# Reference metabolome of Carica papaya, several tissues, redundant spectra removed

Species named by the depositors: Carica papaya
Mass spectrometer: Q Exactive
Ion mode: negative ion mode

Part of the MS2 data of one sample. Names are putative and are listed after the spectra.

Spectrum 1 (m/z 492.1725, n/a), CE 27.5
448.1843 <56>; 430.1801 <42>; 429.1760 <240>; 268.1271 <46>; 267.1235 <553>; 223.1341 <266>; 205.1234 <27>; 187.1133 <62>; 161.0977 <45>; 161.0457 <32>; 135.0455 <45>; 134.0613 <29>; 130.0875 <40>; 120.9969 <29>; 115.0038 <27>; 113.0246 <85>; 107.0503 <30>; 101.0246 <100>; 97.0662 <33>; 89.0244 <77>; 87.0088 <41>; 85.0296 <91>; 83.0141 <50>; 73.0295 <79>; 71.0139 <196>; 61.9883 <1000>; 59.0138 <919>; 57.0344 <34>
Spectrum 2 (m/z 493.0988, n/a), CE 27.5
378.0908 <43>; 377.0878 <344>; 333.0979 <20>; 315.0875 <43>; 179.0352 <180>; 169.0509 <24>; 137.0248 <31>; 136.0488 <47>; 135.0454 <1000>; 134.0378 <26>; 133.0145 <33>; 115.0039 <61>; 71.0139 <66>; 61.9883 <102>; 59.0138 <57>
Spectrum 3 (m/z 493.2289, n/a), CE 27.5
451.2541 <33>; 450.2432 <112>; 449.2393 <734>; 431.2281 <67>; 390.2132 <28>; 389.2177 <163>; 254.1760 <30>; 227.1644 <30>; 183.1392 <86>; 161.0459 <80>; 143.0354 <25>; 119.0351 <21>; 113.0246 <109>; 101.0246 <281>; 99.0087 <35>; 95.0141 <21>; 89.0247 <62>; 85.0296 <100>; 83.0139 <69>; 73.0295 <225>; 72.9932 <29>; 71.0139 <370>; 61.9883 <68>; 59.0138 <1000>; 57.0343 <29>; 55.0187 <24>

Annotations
1 (492.1725): Precursor ion composition C20H30NO13-; no structure assigned.
Annotated peaks: 59.0138: C2H3O2- | 71.0139: C3H3O2- | 73.0295: C3H5O2- | 83.0141: C4H3O2- | 85.0296: C4H5O2- | 87.0088: C3H3O3- | 89.0244: C3H5O3- | 101.0246: C4H5O3- | 113.0246: C5H5O3- | 130.0875: C6H12NO2- | 135.0455: C8H7O2- | 161.0977: C11H13O- | 187.1133: C13H15O- | 223.1341: C13H19O3- | 267.1235: C14H19O5- | 448.1843: C19H30NO11-
2 (493.0988): Ion formula C22H21O13-; adduct and structure open. Confidence 0.99.
Annotated peaks: 59.0138: C2H3O2- | 71.0139: C3H3O2- | 115.0039: C4H3O4- | 135.0454: C8H7O2- | 179.0352: C9H7O4- | 315.0875: C17H15O6- | 377.0878: C18H17O9-
3 (493.2289): Ion C22H37O12-, likely [M-H]- of C22H38O12; structure open. Confidence 0.88.
Annotated peaks: 59.0138: C2H3O2- | 71.0139: C3H3O2- | 73.0295: C3H5O2- | 83.0139: C4H3O2- | 85.0296: C4H5O2- | 89.0247: C3H5O3- | 101.0246: C4H5O3- | 113.0246: C5H5O3- | 161.0459: C6H9O5- | 183.1392: C11H19O2- | 389.2177: C19H33O8- | 431.2281: C21H35O9- | 449.2393: C21H37O10-
